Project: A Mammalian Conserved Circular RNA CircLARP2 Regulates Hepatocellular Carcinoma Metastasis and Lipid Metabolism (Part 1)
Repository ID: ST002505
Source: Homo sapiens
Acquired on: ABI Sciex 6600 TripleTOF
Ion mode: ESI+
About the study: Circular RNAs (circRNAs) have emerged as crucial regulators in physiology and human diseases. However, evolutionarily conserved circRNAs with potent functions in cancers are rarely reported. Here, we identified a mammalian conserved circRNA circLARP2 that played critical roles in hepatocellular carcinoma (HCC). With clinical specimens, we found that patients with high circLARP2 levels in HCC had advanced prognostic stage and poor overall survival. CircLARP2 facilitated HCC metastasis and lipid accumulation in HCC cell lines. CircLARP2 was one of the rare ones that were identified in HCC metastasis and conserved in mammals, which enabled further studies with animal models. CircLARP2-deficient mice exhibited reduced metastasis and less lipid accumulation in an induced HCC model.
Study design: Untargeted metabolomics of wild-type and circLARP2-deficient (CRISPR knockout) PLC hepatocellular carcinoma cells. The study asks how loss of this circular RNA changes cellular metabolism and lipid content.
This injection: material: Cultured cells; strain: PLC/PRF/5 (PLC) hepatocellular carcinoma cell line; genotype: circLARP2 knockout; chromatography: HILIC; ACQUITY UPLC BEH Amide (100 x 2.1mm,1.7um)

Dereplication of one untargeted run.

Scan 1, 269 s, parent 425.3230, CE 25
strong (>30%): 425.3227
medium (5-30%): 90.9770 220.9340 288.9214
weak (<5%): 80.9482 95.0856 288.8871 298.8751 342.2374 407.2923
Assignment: No annotation.

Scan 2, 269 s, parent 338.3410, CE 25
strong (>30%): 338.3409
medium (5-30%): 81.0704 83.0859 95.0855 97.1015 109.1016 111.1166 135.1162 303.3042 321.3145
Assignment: C22H44NO+; most likely C22H43NO as [M+H]+. No structure assigned. (p = 0.97)

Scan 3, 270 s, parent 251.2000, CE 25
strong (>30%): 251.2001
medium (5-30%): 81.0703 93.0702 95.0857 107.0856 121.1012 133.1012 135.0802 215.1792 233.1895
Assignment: The ion is C16H27O2+. (p = 1.00)

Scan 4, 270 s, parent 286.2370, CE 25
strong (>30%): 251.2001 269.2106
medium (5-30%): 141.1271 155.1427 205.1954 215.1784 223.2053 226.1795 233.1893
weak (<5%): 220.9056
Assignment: C16H32NO3+; most likely C16H28O3 as [M+NH4]+. No structure assigned. (p = 0.85)

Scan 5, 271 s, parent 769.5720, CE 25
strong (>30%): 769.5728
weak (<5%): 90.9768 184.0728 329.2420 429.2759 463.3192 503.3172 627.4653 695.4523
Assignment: No annotation.

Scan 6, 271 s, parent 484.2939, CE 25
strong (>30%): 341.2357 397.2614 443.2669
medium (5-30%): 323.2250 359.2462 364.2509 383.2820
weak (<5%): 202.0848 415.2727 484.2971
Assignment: Unknown.

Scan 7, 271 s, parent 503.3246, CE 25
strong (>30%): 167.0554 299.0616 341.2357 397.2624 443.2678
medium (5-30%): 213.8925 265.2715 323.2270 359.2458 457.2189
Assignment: Unassigned.

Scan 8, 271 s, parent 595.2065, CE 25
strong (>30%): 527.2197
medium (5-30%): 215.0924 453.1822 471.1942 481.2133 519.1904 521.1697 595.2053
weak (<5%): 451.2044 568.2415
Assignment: Unknown.

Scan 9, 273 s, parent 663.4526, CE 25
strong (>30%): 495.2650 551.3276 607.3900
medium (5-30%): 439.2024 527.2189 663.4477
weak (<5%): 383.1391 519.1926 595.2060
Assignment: Putatively Tris(2,4-di-tert-butylphenyl)phosphate (C42H63O4P, [M+H]+): CC(C)(C)c1ccc(OP(=O)(Oc2ccc(C(C)(C)C)cc2C(C)(C)C)Oc2ccc(C(C)(C)C)cc2C(C)(C)C)c(C(C)(C)C)c1

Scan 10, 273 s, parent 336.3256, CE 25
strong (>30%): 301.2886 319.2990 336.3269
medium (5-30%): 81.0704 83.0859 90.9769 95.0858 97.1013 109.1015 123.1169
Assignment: The ion is C22H42NO+. (p = 0.98)

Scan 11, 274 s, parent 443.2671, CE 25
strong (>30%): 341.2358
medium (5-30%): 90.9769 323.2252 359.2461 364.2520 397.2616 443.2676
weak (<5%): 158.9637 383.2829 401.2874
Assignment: Not annotated.

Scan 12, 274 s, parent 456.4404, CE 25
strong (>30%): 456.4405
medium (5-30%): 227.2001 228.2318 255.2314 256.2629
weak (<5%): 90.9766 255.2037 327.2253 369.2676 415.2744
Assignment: The ion is C28H58NO3+. (p = 0.91)

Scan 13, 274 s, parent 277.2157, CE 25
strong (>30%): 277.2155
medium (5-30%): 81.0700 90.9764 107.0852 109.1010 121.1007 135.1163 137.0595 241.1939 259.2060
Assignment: The ion is C18H29O2+. (p = 1.00)

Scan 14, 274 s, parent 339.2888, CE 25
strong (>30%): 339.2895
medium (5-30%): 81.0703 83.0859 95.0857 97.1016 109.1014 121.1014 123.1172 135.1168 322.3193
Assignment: The ion is C21H39O3+. Class: Glycerolipids. (p = 1.00)

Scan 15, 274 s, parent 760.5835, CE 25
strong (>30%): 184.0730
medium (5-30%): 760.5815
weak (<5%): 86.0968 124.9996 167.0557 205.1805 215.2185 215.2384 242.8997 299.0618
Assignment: Lipid: PC 34:1 (C42H82NO8P, [M+H]+). Only the total of carbons and double bonds is known.

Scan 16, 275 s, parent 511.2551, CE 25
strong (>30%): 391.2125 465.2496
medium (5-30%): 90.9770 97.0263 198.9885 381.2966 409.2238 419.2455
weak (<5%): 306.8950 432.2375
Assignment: No annotation.

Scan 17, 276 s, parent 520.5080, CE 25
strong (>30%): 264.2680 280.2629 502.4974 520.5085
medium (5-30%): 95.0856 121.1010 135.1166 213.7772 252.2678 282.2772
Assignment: Level 3: Cer 18:1;O2/16:0 | C34H67NO3 | [M+H-H2O]+. Double-bond positions are not determined.

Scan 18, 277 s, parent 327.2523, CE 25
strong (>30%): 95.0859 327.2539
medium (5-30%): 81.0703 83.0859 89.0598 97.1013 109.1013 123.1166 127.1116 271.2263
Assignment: The ion is C19H35O4+. (p = 0.98)

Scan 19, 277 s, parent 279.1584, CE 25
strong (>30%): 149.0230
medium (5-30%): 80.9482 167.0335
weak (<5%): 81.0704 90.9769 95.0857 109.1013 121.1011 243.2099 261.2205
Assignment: C16H23O4+; most likely C16H22O4 as [M+H]+. No structure assigned. (p = 0.97).
Candidates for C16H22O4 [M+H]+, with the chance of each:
Dibutyl phthalate, CCCCOC(=O)c1ccccc1C(=O)OCCCC, p=0.30
Octyl hydrogen phthalate, CCCCCCCCOC(=O)c1ccccc1C(=O)O, p=0.05
Diisobutyl phthalate, CC(C)COC(=O)c1ccccc1C(=O)OCC(C)C, p=0.05
MEHP, CCCCC(CC)COC(=O)c1ccccc1C(=O)O, p=0.04
something else, p=0.56

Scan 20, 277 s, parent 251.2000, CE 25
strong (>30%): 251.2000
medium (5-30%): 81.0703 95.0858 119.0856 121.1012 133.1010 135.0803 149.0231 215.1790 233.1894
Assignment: The ion is C16H27O2+. (p = 1.00)

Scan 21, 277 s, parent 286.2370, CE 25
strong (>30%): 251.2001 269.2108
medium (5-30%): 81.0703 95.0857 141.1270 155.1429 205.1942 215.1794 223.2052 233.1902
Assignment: C16H32NO3+; most likely C16H28O3 as [M+NH4]+. No structure assigned. (p = 0.85)

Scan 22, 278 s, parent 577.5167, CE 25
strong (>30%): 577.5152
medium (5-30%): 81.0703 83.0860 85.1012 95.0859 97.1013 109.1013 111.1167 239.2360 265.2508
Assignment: No confident match or formula.

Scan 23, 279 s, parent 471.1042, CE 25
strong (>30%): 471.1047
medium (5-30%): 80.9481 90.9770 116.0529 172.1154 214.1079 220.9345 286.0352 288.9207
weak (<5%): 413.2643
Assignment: Unassigned.

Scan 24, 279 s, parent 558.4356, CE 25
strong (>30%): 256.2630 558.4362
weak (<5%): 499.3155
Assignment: C31H60NO7+ fits the precursor and fragments; [M+H]+ of C31H59NO7. Structure not assigned.

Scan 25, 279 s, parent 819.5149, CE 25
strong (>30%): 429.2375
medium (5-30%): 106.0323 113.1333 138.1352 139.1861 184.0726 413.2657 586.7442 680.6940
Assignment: Not annotated.

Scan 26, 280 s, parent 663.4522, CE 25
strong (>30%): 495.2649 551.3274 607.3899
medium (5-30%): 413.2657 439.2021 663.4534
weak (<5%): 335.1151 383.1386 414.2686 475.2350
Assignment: Tris(2,4-di-tert-butylphenyl)phosphate, C42H63O4P, [M+H]+, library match (level 2). SMILES CC(C)(C)c1ccc(OP(=O)(Oc2ccc(C(C)(C)C)cc2C(C)(C)C)Oc2ccc(C(C)(C)C)cc2C(C)(C)C)c(C(C)(C)C)c1

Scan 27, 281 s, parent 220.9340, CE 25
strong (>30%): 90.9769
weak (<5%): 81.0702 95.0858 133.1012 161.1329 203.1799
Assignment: Unassigned.

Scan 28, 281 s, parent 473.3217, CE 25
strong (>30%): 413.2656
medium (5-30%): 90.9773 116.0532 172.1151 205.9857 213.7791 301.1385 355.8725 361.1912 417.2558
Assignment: No annotation.

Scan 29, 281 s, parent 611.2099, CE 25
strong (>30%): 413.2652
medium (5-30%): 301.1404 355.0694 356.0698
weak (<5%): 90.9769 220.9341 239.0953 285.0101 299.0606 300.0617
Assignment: No confident match or formula.

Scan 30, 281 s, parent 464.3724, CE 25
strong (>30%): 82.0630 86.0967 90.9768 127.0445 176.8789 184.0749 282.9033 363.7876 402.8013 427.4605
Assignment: No annotation.

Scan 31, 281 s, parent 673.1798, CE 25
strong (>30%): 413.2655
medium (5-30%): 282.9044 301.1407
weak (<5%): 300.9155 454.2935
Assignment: Unassigned.

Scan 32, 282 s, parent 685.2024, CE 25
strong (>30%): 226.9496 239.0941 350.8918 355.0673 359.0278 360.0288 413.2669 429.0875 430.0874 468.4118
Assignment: Unassigned.

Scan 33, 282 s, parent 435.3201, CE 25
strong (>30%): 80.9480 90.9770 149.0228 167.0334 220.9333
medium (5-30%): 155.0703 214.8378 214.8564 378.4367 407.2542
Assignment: Unknown.

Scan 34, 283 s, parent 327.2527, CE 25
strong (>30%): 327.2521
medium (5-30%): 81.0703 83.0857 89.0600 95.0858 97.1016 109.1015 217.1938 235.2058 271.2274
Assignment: The ion is C19H35O4+. (p = 0.98)

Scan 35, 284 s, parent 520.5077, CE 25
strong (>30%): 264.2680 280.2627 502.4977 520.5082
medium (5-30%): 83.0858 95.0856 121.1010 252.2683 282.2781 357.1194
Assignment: ceramide; Cer 18:1;O2/16:0; C34H67NO3; [M+H-H2O]+.

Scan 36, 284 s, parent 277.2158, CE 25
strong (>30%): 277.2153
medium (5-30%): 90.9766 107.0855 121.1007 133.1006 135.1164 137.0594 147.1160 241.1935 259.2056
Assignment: The ion is C18H29O2+. (p = 1.00)

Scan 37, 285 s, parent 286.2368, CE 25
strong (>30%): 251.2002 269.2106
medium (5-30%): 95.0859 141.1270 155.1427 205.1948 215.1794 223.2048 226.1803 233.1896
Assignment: The ion is C16H32NO3+. (p = 1.00)

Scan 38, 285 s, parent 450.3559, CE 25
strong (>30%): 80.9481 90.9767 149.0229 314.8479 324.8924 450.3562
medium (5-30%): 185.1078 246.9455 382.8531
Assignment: Unassigned.
